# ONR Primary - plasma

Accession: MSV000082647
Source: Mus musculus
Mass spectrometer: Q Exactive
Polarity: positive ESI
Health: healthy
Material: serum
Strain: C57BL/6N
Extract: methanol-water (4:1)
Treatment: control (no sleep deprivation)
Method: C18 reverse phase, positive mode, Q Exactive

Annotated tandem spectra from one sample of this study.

{"spectrum_id": 1, "precursor_mz": 289.1501, "z": "1+", "rt_seconds": 24, "mass": [55.0547,72.0810,87.0554,99.0553,115.0502,118.0862,125.0343,127.0501,129.1022,157.0973,172.0716,175.1077,176.1116,225.1351,232.1288,242.1133,243.1449,271.1398,289.1508], "rel_int": [221,8413,3086,524,5547,7642,248,2583,9712,1241,2927,10000,222,234,708,1018,1019,1528,260], "assignment": ["","C4H10N+","C3H7N2O+","C4H7N2O+","C4H7N2O2+","C5H12NO2+","","C5H7N2O2+","C6H13N2O+","C7H13N2O2+","C6H10N3O3+","C7H15N2O3+","","","C9H18N3O4+ loss of C2H3NO","C10H16N3O4+ loss of CH5NO","C10H19N4O3+ loss of CH2O2","C11H19N4O4+ loss of H2O","C11H21N4O5+ (precursor)"]}
Assignment: Ion C11H21N4O5+, likely [M+H]+ of C11H20N4O5; structure open. Class: Polypeptides.
Ranked candidates for C11H20N4O5 [M+H]+: CC(C)C(NC(=O)CNC(=O)CNC(=O)CN)C(=O)O (in silico) (22%) | not listed (78%)

{"spectrum_id": 2, "precursor_mz": 262.1646, "z": "1+", "rt_seconds": 25, "mass": [59.0495,60.0812,85.0285,86.0317,86.0964,144.1018,145.0495,164.9203,185.0806,262.1646], "rel_int": [416,995,10000,211,309,374,2310,203,422,6973], "assignment": ["C3H7O+","C3H10N+","C4H5O2+","","","","C6H9O4+","","C9H13O4+ loss of C3H11NO","C12H24NO5+ (precursor)"]}
Assignment: CAR 5:0;O, C12H23NO5, [M+H]+; acylcarnitine by its class-specific fragments.

{"spectrum_id": 3, "precursor_mz": 418.1930, "z": "1+", "rt_seconds": 26, "mass": [55.0548,72.0811,84.0445,87.0554,102.0550,115.0502,118.0862,127.0502,129.1022,133.0608,141.0657,157.0974,159.0766,169.0607,172.0718,175.1077,181.0607,186.1235,187.0714,198.0872,210.0878,214.1189,226.0824,232.1292,237.0980,238.0822,244.0930,255.1087,271.1399,283.1033,289.1508,301.1134,354.1772,382.1721,400.1827,418.1932], "rel_int": [333,10000,1277,925,950,1367,7534,344,3906,727,934,552,398,6099,520,4661,1267,424,605,3853,444,370,1151,1700,400,2627,428,2367,417,2634,384,629,1912,751,476,406], "assignment": ["","C4H10N+","C4H6NO+","C3H7N2O+","C4H8NO2+","C4H7N2O2+","C5H12NO2+","","C6H13N2O+","C4H9N2O3+","C6H9N2O2+","C7H13N2O2+","","C7H9N2O3+","C6H10N3O3+","C7H15N2O3+","C8H9N2O3+","C8H16N3O2+","C7H11N2O4+","C8H12N3O3+","C9H12N3O3+","","C9H12N3O4+","C9H18N3O4+","","C10H12N3O4+","C9H14N3O5+","","","C11H15N4O5+","","C11H17N4O6+","C15H24N5O5+ loss of CH2O2 + H2O","C16H24N5O6+ loss of 2 H2O","C16H26N5O7+ loss of H2O","C16H28N5O8+ (precursor)"]}
Assignment: Ion C16H28N5O8+, likely [M+H]+ of C16H27N5O8; structure open. Class: Polypeptides.
Ranked candidates for C16H27N5O8 [M+H]+: CC(C)C(NC(=O)CNC(=O)CNC(=O)CNC(=O)C(N)CCC(=O)O)C(=O)O (in silico) (21%) | not listed (79%)

{"spectrum_id": 4, "precursor_mz": 440.1750, "z": "1+", "rt_seconds": 27, "mass": [60.0447,70.0654,116.0703,117.0653,127.0865,136.0757,145.0604,153.8762,155.0428,155.0816,160.0752,173.0923,182.0812,193.0975,194.0532,202.0819,212.0642,213.0689,239.1021,259.1035,267.0588,284.0848,286.1394,295.0998,311.1322,323.0969,324.0789,325.1525,341.1070,342.1095,422.1661,440.1747], "rel_int": [219,1416,444,155,2063,1010,504,139,154,1243,447,179,1359,422,170,184,5283,186,459,227,143,459,246,142,2739,1263,910,200,6914,471,817,10000], "assignment": ["","C4H8N+","C5H10NO2+","","C6H11N2O+","C8H10NO+","C5H9N2O3+","","","C7H11N2O2+","C10H10NO+","","C9H12NO3+","C10H13N2O2+","","","C6H11N3NaO4+","","C11H15N2O4+","","","","","","C11H20N4NaO5+","C11H16N4NaO6+","C11H15N3NaO7+","","C11H18N4NaO7+ loss of C5H9NO","","C16H25N5NaO7+ loss of H2O","C16H27N5NaO8+ (precursor)"]}
Assignment: Ion C16H27N5NaO8+, likely [M+Na]+ of C16H27N5O8; structure open.
Ranked candidates for C16H27N5O8 [M+Na]+: CC(C)C(NC(=O)CNC(=O)C(CC(N)=O)NC(=O)CCC(N)C(=O)O)C(=O)O (in silico) (11%) | not listed (89%)

{"spectrum_id": 5, "precursor_mz": 505.2251, "z": "1+", "rt_seconds": 28, "mass": [60.0448,72.0810,87.0554,102.0550,115.0502,118.0862,126.0550,127.0502,129.1021,144.0654,145.0606,154.0498,157.0973,169.0607,171.0764,172.0718,175.1077,189.0869,198.0874,199.0712,201.0871,217.0820,229.0816,232.1293,238.0819,242.1132,243.1461,256.0926,271.1399,274.1030,289.1503,313.1138,331.1246,370.1357,388.1455,505.2254], "rel_int": [3152,5078,1099,1227,2386,5645,2069,1678,5117,751,489,2573,944,869,2289,2922,10000,6899,633,836,581,5117,575,1144,690,743,1556,1184,3020,1866,4414,930,1171,1245,732,889], "assignment": ["C2H6NO+","C4H10N+","C3H7N2O+","C4H8NO2+","C4H7N2O2+","C5H12NO2+","C6H8NO2+","C5H7N2O2+","C6H13N2O+","C6H10NO3+","C5H9N2O3+","C7H8NO3+","C7H13N2O2+","C7H9N2O3+","C7H11N2O3+","C6H10N3O3+","C7H15N2O3+","C7H13N2O4+","C8H12N3O3+","C8H11N2O4+","C8H13N2O4+","C8H13N2O5+","C9H13N2O5+","C9H18N3O4+","C10H12N3O4+","C10H16N3O4+","C10H19N4O3+","C10H14N3O5+","","C10H16N3O6+","C11H21N4O5+","","C12H19N4O7+","C14H20N5O7+","C14H22N5O8+","C19H33N6O10+ (precursor)"]}
Assignment: Ion C19H33N6O10+, likely [M+H]+ of C19H32N6O10; structure open. Class: Polypeptides.
Ranked candidates for C19H32N6O10 [M+H]+: CC(C)C(NC(=O)CNC(=O)CNC(=O)CNC(=O)C(CCC(=O)O)NC(=O)C(N)CO)C(=O)O (in silico) (19%) | not listed (81%)

{"spectrum_id": 6, "precursor_mz": 527.2072, "z": "1+", "rt_seconds": 28, "mass": [54.0045,70.0604,185.7906,212.0641,288.1062,311.1317,312.1339,371.1189,398.1281,404.6994,428.1384,527.2073], "rel_int": [135,150,202,6167,165,2812,260,659,776,179,4861,10000], "assignment": ["","","","C6H11N3NaO4+","","","","","C13H21N5NaO8+","","C14H23N5NaO9+ loss of C5H9NO","C19H32N6NaO10+ (precursor)"]}
Assignment: Ion C19H32N6NaO10+, likely [M+Na]+ of C19H32N6O10; structure open.

{"spectrum_id": 7, "precursor_mz": 189.1020, "z": "1+", "rt_seconds": 29, "mass": [56.9652,84.9598,102.9703,103.0542,107.0491,131.0491,134.0962,144.0807,145.0647,147.0678,149.0596,160.0757,162.0913,163.0948,172.0756,174.0787,189.1021], "rel_int": [152,519,124,557,462,437,123,302,225,363,137,670,5186,263,1622,315,10000], "assignment": ["","","","C8H7+ loss of C3H6N2O","C7H7O+ loss of C4H6N2","C9H7O+ loss of C2H6N2","","C10H10N+ loss of CH3NO","C10H9O+ loss of CH4N2","","","C10H10NO+ loss of CH3N","C10H12NO+ loss of HCN","","C11H10NO+ loss of NH3","","C11H13N2O+ (precursor)"]}
Assignment: Ion formula C11H13N2O+; adduct and structure open.

{"spectrum_id": 8, "precursor_mz": 279.1003, "z": "1+", "rt_seconds": 30, "mass": [56.0500,61.0111,84.0445,87.0263,102.0550,104.0529,104.1070,122.0600,130.0499,133.0318,134.0345,150.0584,151.0621,168.0655,170.0640,216.0688,221.0187,262.0745,279.1005], "rel_int": [2527,735,4712,299,768,8159,388,299,2028,7368,203,10000,238,920,263,914,400,755,835], "assignment": ["C3H6N+","C2H5S+","C4H6NO+","C4H7S+","C4H8NO2+ (piece *CCC(N)C(=O)O)","C4H10NS+","","C7H8NO+","C5H8NO3+ (piece *C(=O)CCC(N)C(=O)O)","C5H9O2S+ (piece *C(CCSC)C(=O)O)","","C5H12NO2S+ (piece *NC(CCSC)C(=O)O)","","C8H10NO3+","C8H12NOS+","C9H14NO3S+ loss of CH5NO2","","C10H16NO5S+ loss of NH3","C10H19N2O5S+ (precursor)"]}
Assignment: gamma-Glutamylmethionine, C10H18N2O5S, [M+H]+, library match (level 2). SMILES NC(CCC(=O)NC(CCSC)C(=O)O)C(=O)O. Compound class: Organic acids and derivatives / Carboxylic acids and derivatives.

{"spectrum_id": 9, "precursor_mz": 209.0918, "z": "1+", "rt_seconds": 30, "mass": [69.0450,74.0239,84.9598,88.0394,94.0652,95.0685,99.0077,104.0495,118.0650,120.0444,120.0807,121.0842,122.0601,122.0877,132.0444,136.0757,143.9968,146.0600,147.0635,149.0600,150.0548,163.0867,164.0705,166.0533,166.0862,167.0900,174.0550,192.0655,192.1017,193.0688,209.0932], "rel_int": [366,1757,1129,312,10000,226,988,498,1306,2415,2432,4905,209,269,478,4043,238,6348,200,535,2952,836,1113,460,283,1169,3860,4863,1309,234,483], "assignment": ["","C2H4NO2+","","","C6H8N+ (piece *c1ccccc1N)","","C4H3O3+","C7H6N+","C8H8N+ loss of C2H5NO3","C7H6NO+ (piece *C(=O)c1ccccc1N)","C8H10N+ loss of C2H3NO3","","","","C8H6NO+ loss of C2H7NO2","C8H10NO+ (piece *CC(=O)c1ccccc1N)","","C9H8NO+ loss of CH5NO2","","C9H9O2+ loss of CH4N2O","C8H8NO2+ loss of C2H5NO","C9H11N2O+ loss of CH2O2","C9H10NO2+ loss of CH3NO","","","","C10H8NO2+ loss of H2O + NH3","C10H10NO3+ loss of NH3","","","C10H13N2O3+ (precursor)"]}
Assignment: [M+H]+ of C10H12N2O3: Kynurenine, Nc1ccccc1C(=O)CC(N)C(=O)O. Class: Organooxygen compounds.
Ranked candidates for C10H12N2O3 [M+H]+: Kynurenine, Nc1ccccc1C(=O)CC(N)C(=O)O (95%) | not listed (5%)

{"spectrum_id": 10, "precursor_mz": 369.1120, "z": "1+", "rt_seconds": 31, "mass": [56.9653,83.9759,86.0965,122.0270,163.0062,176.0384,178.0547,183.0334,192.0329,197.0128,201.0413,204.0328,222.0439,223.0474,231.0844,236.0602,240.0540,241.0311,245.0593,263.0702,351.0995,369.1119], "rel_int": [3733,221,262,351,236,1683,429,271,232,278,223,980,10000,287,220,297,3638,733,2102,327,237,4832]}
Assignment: Not annotated.

{"spectrum_id": 11, "precursor_mz": 311.1230, "z": "1+", "rt_seconds": 32, "mass": [84.0445,91.0542,119.0491,123.0439,130.0498,136.0756,137.0791,147.0440,165.0546,166.0578,182.0811,183.0842,202.0861,248.0916,294.0964,311.1232], "rel_int": [3350,248,1252,2216,1613,9238,324,1610,10000,398,7373,264,1375,934,810,715], "assignment": ["C4H6NO+","","C8H7O+","C7H7O2+","C5H8NO3+ (piece *C(=O)CCC(N)C(=O)O)","C8H10NO+ tyrosine immonium","","C9H7O2+","C9H9O3+ (piece *C(Cc1ccc(O)cc1)C(=O)O)","","C9H12NO3+ (piece *NC(Cc1ccc(O)cc1)C(=O)O)","","C12H12NO2+","C13H14NO4+ loss of CH5NO2","C14H16NO6+ loss of NH3","C14H19N2O6+ (precursor)"]}
Assignment: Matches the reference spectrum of Glutamyltyrosine. Formula C14H18N2O6, ion [M+H]+, structure NC(CCC(=O)NC(Cc1ccc(O)cc1)C(=O)O)C(=O)O. Compound class: Organic acids and derivatives > Carboxylic acids and derivatives.

{"spectrum_id": 12, "precursor_mz": 202.1072, "z": "1+", "rt_seconds": 33, "mass": [56.9652,57.0702,69.0701,70.0290,72.0446,72.9374,73.0287,84.9598,85.0648,86.0965,87.0804,88.0393,95.0491,98.0238,100.0392,102.0913,113.0593,116.0342,116.1068,122.0599,124.0758,132.9692,134.9738,142.0863,144.1019,156.1018,156.1383,156.9750,160.0965,160.9646,166.0855,178.9567,178.9714,179.0003,184.0969,202.1071], "rel_int": [252,656,791,285,1298,242,948,437,506,1296,261,10000,1136,2275,840,1205,518,2705,271,720,2634,762,266,2705,2761,307,1515,905,1115,536,513,664,526,248,3149,7710], "assignment": ["","C4H9+","C5H9+","","C3H6NO+","","C3H5O2+","","C5H9O+","C5H12N+","","C3H6NO2+","C6H7O+","C4H4NO2+","C4H6NO2+","C5H12NO+","C6H9O2+ loss of C3H7NO2","C4H6NO3+ loss of C5H10O","","C7H8NO+ loss of C2H8O3","C7H10NO+ loss of C2H6O3","","","C7H12NO2+ loss of C2H4O2","C7H14NO2+ loss of C2H2O2","","","","C7H14NO3+ loss of C2H2O","","C9H12NO2+ loss of 2 H2O","","","","C9H14NO3+ loss of H2O","C9H16NO4+ (precursor)"]}
Assignment: Ion formula C9H16NO4+; adduct and structure open.

{"spectrum_id": 13, "precursor_mz": 220.1180, "z": "1+", "rt_seconds": 34, "mass": [57.0703,59.0496,67.0546,69.0702,72.0447,73.0287,85.0649,86.0965,87.0806,90.0550,95.0492,98.0237,103.0753,116.0342,124.0757,142.0863,160.0967,166.0863,174.1126,184.0968,202.1073,220.1169], "rel_int": [289,284,230,398,1012,225,779,219,207,10000,397,955,873,1593,1290,745,204,257,292,2251,3083,2620], "assignment": ["C4H9+","C3H7O+","C5H7+","C5H9+","C3H6NO+","C3H5O2+","C5H9O+","C5H12N+","C5H11O+","C3H8NO2+","C6H7O+","C4H4NO2+","C5H11O2+ (piece *C(O)C(C)(C)CO)","C4H6NO3+ (piece *C(=O)NCCC(=O)O)","C7H10NO+ loss of C2H8O4","C7H12NO2+ loss of C2H6O3","C7H14NO3+ (piece *CNC(=O)C(O)C(C)(C)CO)","C9H12NO2+ loss of 3 H2O","C8H16NO3+ loss of CH2O2","C9H14NO3+ loss of 2 H2O","C9H16NO4+ loss of H2O","C9H18NO5+ (precursor)"]}
Assignment: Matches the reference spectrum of pantothenic acid. Formula C9H17NO5, ion [M+H]+, structure CC(C)(CO)C(O)C(=O)NCCC(=O)O. Belongs to Organic oxygen compounds > Organooxygen compounds.

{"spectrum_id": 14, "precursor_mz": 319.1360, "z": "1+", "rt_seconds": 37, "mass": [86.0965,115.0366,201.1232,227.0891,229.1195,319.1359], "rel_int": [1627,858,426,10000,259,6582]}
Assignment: Unknown.

{"spectrum_id": 15, "precursor_mz": 232.1543, "z": "1+", "rt_seconds": 38, "mass": [60.0812,85.0285,144.1018,173.0807,232.1542], "rel_int": [961,10000,231,1710,3076], "assignment": ["C3H10N+","C4H5O2+","","C8H13O4+ loss of C3H9N","C11H22NO4+ (precursor)"]}
Assignment: acylcarnitine; CAR 4:0; C11H21NO4; [M+H]+.

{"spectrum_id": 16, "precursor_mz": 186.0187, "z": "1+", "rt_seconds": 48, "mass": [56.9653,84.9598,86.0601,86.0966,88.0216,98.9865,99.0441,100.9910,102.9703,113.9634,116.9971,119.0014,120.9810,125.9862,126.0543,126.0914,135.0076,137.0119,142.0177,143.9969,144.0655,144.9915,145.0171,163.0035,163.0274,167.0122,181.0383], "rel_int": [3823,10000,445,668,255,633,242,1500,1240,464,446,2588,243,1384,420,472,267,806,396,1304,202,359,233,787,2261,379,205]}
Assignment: Unknown.

{"spectrum_id": 17, "precursor_mz": 258.1697, "z": "1+", "rt_seconds": 51, "mass": [58.0656,81.0700,84.0808,104.1069,123.1168,130.0862,140.1436,258.1698], "rel_int": [9351,825,1323,297,3408,1201,486,10000], "assignment": ["C3H8N+","C6H9+","C5H10N+","","C9H15+","C6H12NO2+","C9H18N+","C13H24NO4+ (precursor)"]}
Assignment: Ion C13H24NO4+, likely [M+H]+ of C13H23NO4; structure open.
Ranked candidates for C13H23NO4 [M+H]+: 4-oxo-4-(2,2,6,6-tetramethylpiperidin-4-yl)oxybutanoic acid, CC1(C)CC(OC(=O)CCC(=O)O)CC(C)(C)N1 (39%) | COC(=O)CC(=O)OC1CC(C)(C)NC(C)(C)C1 (7%) | not listed (54%)

{"spectrum_id": 18, "precursor_mz": 205.0973, "z": "1+", "rt_seconds": 52, "mass": [56.9652,84.0445,85.0285,118.0650,132.0806,144.0808,146.0599,147.0632,159.0914,163.0274,170.0600,188.0704,189.0737], "rel_int": [335,334,517,1127,703,1812,9507,368,1011,505,607,10000,388], "assignment": ["","","","C8H8N+ loss of C3H5NO2","C9H10N+ loss of C2H3NO2","C10H10N+ loss of CH3NO2","C9H8NO+ loss of C2H5NO","","C10H11N2+ loss of CH2O2","","C11H8NO+ loss of H2O + NH3","C11H10NO2+ loss of NH3",""]}
Assignment: Neutral formula C11H12N2O2 ([M+H]+); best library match Tryptophan, SMILES NC(Cc1c[nH]c2ccccc12)C(=O)O. Alternative with the same formula: O=C(O)CNCc1c[nH]c2ccccc12. Compound class: Organoheterocyclic compounds > Indoles and derivatives.
